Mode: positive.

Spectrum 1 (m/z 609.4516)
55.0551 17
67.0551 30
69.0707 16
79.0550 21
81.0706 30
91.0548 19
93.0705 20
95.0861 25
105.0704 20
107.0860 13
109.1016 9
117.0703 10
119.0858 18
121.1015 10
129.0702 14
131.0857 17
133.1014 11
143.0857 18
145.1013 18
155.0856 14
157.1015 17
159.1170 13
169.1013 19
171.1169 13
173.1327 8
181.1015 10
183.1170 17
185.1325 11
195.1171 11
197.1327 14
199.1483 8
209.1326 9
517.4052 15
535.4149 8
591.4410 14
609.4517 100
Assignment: Ion formula C39H61O5+; adduct and structure open. CE 27.5.
Peak formulas, by exact mass: 55.0551 C4H7+; 67.0551 C5H7+; 69.0707 C5H9+; 79.0550 C6H7+; 81.0706 C6H9+; 91.0548 C7H7+; 93.0705 C7H9+; 95.0861 C7H11+; 105.0704 C8H9+; 107.0860 C8H11+; 109.1016 C8H13+; 117.0703 C9H9+; 119.0858 C9H11+; 121.1015 C9H13+; 129.0702 C10H9+; 131.0857 C10H11+; 133.1014 C10H13+; 143.0857 C11H11+; 145.1013 C11H13+; 155.0856 C12H11+; 157.1015 C12H13+; 159.1170 C12H15+; 169.1013 C13H13+; 171.1169 C13H15+; 173.1327 C13H17+; 181.1015 C14H13+; 183.1170 C14H15+; 185.1325 C14H17+; 195.1171 C15H15+; 197.1327 C15H17+; 199.1483 C15H19+; 209.1326 C16H17+; 517.4052 C36H53O2+ loss of C3H8O3; 535.4149 C36H55O3+ loss of C3H6O2; 591.4410 C39H59O4+ loss of H2O; 609.4517 C39H61O5+ (precursor)

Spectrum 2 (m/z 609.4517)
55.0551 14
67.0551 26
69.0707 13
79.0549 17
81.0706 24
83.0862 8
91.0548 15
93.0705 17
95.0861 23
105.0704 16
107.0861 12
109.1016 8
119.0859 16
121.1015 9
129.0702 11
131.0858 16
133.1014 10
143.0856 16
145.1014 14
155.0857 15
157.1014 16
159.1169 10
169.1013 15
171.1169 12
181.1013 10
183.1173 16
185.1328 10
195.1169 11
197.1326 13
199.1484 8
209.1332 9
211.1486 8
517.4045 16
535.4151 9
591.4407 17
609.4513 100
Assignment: Ion formula C39H61O5+; adduct and structure open. CE 27.5.
Peak formulas, by exact mass: 55.0551 C4H7+; 67.0551 C5H7+; 69.0707 C5H9+; 79.0549 C6H7+; 81.0706 C6H9+; 83.0862 C6H11+; 91.0548 C7H7+; 93.0705 C7H9+; 95.0861 C7H11+; 105.0704 C8H9+; 107.0861 C8H11+; 109.1016 C8H13+; 119.0859 C9H11+; 121.1015 C9H13+; 129.0702 C10H9+; 131.0858 C10H11+; 133.1014 C10H13+; 143.0856 C11H11+; 145.1014 C11H13+; 155.0857 C12H11+; 157.1014 C12H13+; 159.1169 C12H15+; 169.1013 C13H13+; 171.1169 C13H15+; 181.1013 C14H13+; 183.1173 C14H15+; 185.1328 C14H17+; 195.1169 C15H15+; 197.1326 C15H17+; 199.1484 C15H19+; 209.1332 C16H17+; 211.1486 C16H19+; 517.4045 C36H53O2+ loss of C3H8O3; 535.4151 C36H55O3+ loss of C3H6O2; 591.4407 C39H59O4+ loss of H2O; 609.4513 C39H61O5+ (precursor)

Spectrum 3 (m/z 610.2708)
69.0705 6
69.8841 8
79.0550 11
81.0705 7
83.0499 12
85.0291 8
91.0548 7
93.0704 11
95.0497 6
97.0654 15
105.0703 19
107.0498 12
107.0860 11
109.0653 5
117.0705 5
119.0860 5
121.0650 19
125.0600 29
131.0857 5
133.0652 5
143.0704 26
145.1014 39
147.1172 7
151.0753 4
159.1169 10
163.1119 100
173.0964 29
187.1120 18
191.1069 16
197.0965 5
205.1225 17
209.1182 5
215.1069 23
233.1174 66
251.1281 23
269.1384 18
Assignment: Likely formula C26H40O15 ([M+NH4]+, ion C26H44NO15+). CE 27.5.
Peak formulas, by exact mass: 69.0705 C5H9+; 79.0550 C6H7+; 81.0705 C6H9+; 83.0499 C5H7O+; 85.0291 C4H5O2+; 91.0548 C7H7+; 93.0704 C7H9+; 95.0497 C6H7O+; 97.0654 C6H9O+; 105.0703 C8H9+; 107.0498 C7H7O+; 107.0860 C8H11+; 109.0653 C7H9O+; 117.0705 C9H9+; 119.0860 C9H11+; 121.0650 C8H9O+; 125.0600 C7H9O2+; 131.0857 C10H11+; 133.0652 C9H9O+; 143.0704 C7H11O3+; 145.1014 C11H13+; 147.1172 C11H15+; 151.0753 C9H11O2+; 159.1169 C12H15+; 163.1119 C11H15O+; 173.0964 C12H13O+; 187.1120 C13H15O+; 191.1069 C12H15O2+; 197.0965 C14H13O+; 205.1225 C13H17O2+; 209.1182 C12H17O3+; 215.1069 C14H15O2+; 233.1174 C14H17O3+; 251.1281 C14H19O4+; 269.1384 C14H21O5+

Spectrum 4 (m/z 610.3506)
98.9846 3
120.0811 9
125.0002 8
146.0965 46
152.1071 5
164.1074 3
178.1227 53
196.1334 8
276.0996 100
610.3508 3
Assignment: Level 4: C32H52NO8P | [M+H]+. CE 27.5.
Peak formulas, by exact mass: 120.0811 C8H10N+; 125.0002 C2H6O4P+; 146.0965 C10H12N+; 152.1071 C9H14NO+; 178.1227 C11H16NO+; 196.1334 C11H18NO2+; 276.0996 C11H19NO5P+; 610.3508 C32H53NO8P+ (precursor)

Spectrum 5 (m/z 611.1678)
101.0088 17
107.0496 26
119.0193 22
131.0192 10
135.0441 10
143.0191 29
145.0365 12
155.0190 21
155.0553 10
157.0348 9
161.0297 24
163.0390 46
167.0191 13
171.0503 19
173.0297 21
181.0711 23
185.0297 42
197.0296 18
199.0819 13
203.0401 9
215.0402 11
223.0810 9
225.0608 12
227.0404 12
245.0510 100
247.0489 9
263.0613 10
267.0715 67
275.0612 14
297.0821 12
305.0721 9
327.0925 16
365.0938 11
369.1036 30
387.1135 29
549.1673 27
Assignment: Not annotated. CE 27.5.

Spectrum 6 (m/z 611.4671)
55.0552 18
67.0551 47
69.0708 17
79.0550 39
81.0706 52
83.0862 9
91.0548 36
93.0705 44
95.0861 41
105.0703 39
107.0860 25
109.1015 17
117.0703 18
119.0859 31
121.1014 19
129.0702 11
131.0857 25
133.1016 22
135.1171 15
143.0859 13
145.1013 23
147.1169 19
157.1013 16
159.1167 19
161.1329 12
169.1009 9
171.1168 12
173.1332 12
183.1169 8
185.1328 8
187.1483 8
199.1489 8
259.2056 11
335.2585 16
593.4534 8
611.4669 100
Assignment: Ion formula C39H63O5+; adduct and structure open. CE 27.5.
Peak formulas, by exact mass: 55.0552 C4H7+; 67.0551 C5H7+; 69.0708 C5H9+; 79.0550 C6H7+; 81.0706 C6H9+; 83.0862 C6H11+; 91.0548 C7H7+; 93.0705 C7H9+; 95.0861 C7H11+; 105.0703 C8H9+; 107.0860 C8H11+; 109.1015 C8H13+; 117.0703 C9H9+; 119.0859 C9H11+; 121.1014 C9H13+; 129.0702 C10H9+; 131.0857 C10H11+; 133.1016 C10H13+; 135.1171 C10H15+; 143.0859 C11H11+; 145.1013 C11H13+; 147.1169 C11H15+; 157.1013 C12H13+; 159.1167 C12H15+; 161.1329 C12H17+; 169.1009 C13H13+; 171.1168 C13H15+; 173.1332 C13H17+; 183.1169 C14H15+; 185.1328 C14H17+; 187.1483 C14H19+; 199.1489 C15H19+; 259.2056 C18H27O+; 335.2585 C21H35O3+; 611.4669 C39H63O5+ (precursor)

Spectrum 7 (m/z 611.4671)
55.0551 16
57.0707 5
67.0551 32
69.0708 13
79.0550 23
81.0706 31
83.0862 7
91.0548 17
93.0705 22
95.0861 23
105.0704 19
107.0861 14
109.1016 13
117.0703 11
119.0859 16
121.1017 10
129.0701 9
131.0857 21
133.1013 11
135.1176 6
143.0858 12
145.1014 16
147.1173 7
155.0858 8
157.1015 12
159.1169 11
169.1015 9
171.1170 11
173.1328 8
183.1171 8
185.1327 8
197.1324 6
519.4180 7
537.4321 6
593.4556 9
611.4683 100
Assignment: Ion formula C39H63O5+; adduct and structure open. CE 27.5.
Peak formulas, by exact mass: 55.0551 C4H7+; 57.0707 C4H9+; 67.0551 C5H7+; 69.0708 C5H9+; 79.0550 C6H7+; 81.0706 C6H9+; 83.0862 C6H11+; 91.0548 C7H7+; 93.0705 C7H9+; 95.0861 C7H11+; 105.0704 C8H9+; 107.0861 C8H11+; 109.1016 C8H13+; 117.0703 C9H9+; 119.0859 C9H11+; 121.1017 C9H13+; 129.0701 C10H9+; 131.0857 C10H11+; 133.1013 C10H13+; 135.1176 C10H15+; 143.0858 C11H11+; 145.1014 C11H13+; 147.1173 C11H15+; 155.0858 C12H11+; 157.1015 C12H13+; 159.1169 C12H15+; 169.1015 C13H13+; 171.1170 C13H15+; 173.1328 C13H17+; 183.1171 C14H15+; 185.1327 C14H17+; 197.1324 C15H17+; 537.4321 C36H57O3+ loss of C3H6O2; 593.4556 C39H61O4+ loss of H2O; 611.4683 C39H63O5+ (precursor)

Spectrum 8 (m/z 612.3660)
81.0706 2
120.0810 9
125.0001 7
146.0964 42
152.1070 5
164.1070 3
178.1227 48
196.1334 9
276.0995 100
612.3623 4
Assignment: Formula only (level 4): C32H54NO8P, [M+H]+. CE 27.5.
Peak formulas, by exact mass: 120.0810 C8H10N+; 125.0001 C2H6O4P+; 146.0964 C10H12N+; 152.1070 C9H14NO+; 178.1227 C11H16NO+; 196.1334 C11H18NO2+; 276.0995 C11H19NO5P+; 612.3623 C32H55NO8P+ (precursor)

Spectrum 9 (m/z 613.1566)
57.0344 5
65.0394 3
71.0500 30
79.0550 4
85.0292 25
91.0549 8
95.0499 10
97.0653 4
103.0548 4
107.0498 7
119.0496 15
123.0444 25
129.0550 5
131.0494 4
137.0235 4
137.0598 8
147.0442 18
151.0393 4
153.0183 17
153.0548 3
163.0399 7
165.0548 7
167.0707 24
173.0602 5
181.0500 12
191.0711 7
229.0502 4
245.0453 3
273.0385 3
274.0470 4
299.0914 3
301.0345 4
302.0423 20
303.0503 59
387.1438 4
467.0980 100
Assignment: Likely formula C30H28O14 ([M+H]+, ion C30H29O14+). Likely class: Flavonoids. CE 27.5.
Ranked candidates for C30H28O14 [M+H]+: 11% CC1OC(Oc2c(-c3ccc4c(c3)OC(c3ccc(O)c(O)c3)C(CO)O4)oc3cc(O)cc(O)c3c2=O)C(O)C(O)C1O (in silico); 89% not listed
Peak formulas, by exact mass: 57.0344 C3H5O+; 71.0500 C4H7O+; 85.0292 C4H5O2+; 91.0549 C7H7+; 95.0499 C6H7O+; 107.0498 C7H7O+; 119.0496 C8H7O+; 123.0444 C7H7O2+; 129.0550 C6H9O3+; 137.0598 C8H9O2+; 147.0442 C9H7O2+; 151.0393 C8H7O3+; 153.0183 C7H5O4+; 163.0399 C9H7O3+; 165.0548 C9H9O3+; 167.0707 C9H11O3+; 173.0602 C11H9O2+; 181.0500 C9H9O4+; 191.0711 C11H11O3+; 229.0502 C13H9O4+; 302.0423 C15H10O7+•; 303.0503 C15H11O7+; 467.0980 C24H19O10+

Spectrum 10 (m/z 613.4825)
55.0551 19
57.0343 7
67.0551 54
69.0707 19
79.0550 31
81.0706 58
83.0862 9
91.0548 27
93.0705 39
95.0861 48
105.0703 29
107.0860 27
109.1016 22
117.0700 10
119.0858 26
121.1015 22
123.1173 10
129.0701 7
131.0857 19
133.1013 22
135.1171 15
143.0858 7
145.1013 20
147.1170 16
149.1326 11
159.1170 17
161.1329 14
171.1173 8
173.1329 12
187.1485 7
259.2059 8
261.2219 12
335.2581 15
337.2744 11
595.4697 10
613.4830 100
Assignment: Likely formula C39H64O5 ([M+H]+, ion C39H65O5+). Likely class: Glycerolipids. CE 27.5.
Peak formulas, by exact mass: 55.0551 C4H7+; 57.0343 C3H5O+; 67.0551 C5H7+; 69.0707 C5H9+; 79.0550 C6H7+; 81.0706 C6H9+; 83.0862 C6H11+; 91.0548 C7H7+; 93.0705 C7H9+; 95.0861 C7H11+; 105.0703 C8H9+; 107.0860 C8H11+; 109.1016 C8H13+; 117.0700 C9H9+; 119.0858 C9H11+; 121.1015 C9H13+; 123.1173 C9H15+; 129.0701 C10H9+; 131.0857 C10H11+; 133.1013 C10H13+; 135.1171 C10H15+; 143.0858 C11H11+; 145.1013 C11H13+; 147.1170 C11H15+; 149.1326 C11H17+; 159.1170 C12H15+; 161.1329 C12H17+; 171.1173 C13H15+; 173.1329 C13H17+; 187.1485 C14H19+; 259.2059 C18H27O+; 261.2219 C18H29O+; 335.2581 C21H35O3+; 337.2744 C21H37O3+; 613.4830 C39H65O5+ (precursor)

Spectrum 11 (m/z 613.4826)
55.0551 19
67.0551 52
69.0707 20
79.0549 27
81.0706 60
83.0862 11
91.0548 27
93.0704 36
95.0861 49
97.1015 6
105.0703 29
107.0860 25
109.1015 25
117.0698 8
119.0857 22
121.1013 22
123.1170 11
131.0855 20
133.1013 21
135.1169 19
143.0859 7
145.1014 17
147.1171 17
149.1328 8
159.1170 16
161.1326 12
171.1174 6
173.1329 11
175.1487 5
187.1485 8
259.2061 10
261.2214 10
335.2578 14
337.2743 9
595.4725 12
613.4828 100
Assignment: Likely formula C39H64O5 ([M+H]+, ion C39H65O5+). Likely class: Glycerolipids. CE 27.5.
Peak formulas, by exact mass: 55.0551 C4H7+; 67.0551 C5H7+; 69.0707 C5H9+; 79.0549 C6H7+; 81.0706 C6H9+; 83.0862 C6H11+; 91.0548 C7H7+; 93.0704 C7H9+; 95.0861 C7H11+; 97.1015 C7H13+; 105.0703 C8H9+; 107.0860 C8H11+; 109.1015 C8H13+; 117.0698 C9H9+; 119.0857 C9H11+; 121.1013 C9H13+; 123.1170 C9H15+; 131.0855 C10H11+; 133.1013 C10H13+; 135.1169 C10H15+; 143.0859 C11H11+; 145.1014 C11H13+; 147.1171 C11H15+; 149.1328 C11H17+; 159.1170 C12H15+; 161.1326 C12H17+; 171.1174 C13H15+; 173.1329 C13H17+; 175.1487 C13H19+; 187.1485 C14H19+; 259.2061 C18H27O+; 261.2214 C18H29O+; 335.2578 C21H35O3+; 337.2743 C21H37O3+; 595.4725 C39H63O4+ loss of H2O; 613.4828 C39H65O5+ (precursor)

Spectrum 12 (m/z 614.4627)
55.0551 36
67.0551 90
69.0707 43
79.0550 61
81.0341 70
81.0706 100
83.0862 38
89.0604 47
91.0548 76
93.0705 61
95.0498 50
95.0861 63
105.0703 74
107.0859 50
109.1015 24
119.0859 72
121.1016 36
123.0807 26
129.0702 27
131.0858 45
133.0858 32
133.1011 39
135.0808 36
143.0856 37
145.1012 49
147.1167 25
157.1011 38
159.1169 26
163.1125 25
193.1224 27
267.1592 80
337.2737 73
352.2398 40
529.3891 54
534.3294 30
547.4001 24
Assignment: Likely formula C34H60O8 ([M+NH4]+, ion C34H64NO8+). CE 27.5.
Peak formulas, by exact mass: 55.0551 C4H7+; 67.0551 C5H7+; 69.0707 C5H9+; 79.0550 C6H7+; 81.0341 C5H5O+; 81.0706 C6H9+; 83.0862 C6H11+; 91.0548 C7H7+; 93.0705 C7H9+; 95.0498 C6H7O+; 95.0861 C7H11+; 105.0703 C8H9+; 107.0859 C8H11+; 109.1015 C8H13+; 119.0859 C9H11+; 121.1016 C9H13+; 123.0807 C8H11O+; 129.0702 C10H9+; 131.0858 C10H11+; 133.1011 C10H13+; 135.0808 C9H11O+; 143.0856 C11H11+; 145.1012 C11H13+; 147.1167 C11H15+; 157.1011 C12H13+; 159.1169 C12H15+; 163.1125 C11H15O+; 193.1224 C12H17O2+; 267.1592 C15H23O4+; 337.2737 C21H37O3+; 529.3891 C33H53O5+ loss of CH11NO3; 547.4001 C33H55O6+ loss of CH9NO2

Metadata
Source given for the study: Nyssa sinensis
Acquired on: Q Exactive
Project: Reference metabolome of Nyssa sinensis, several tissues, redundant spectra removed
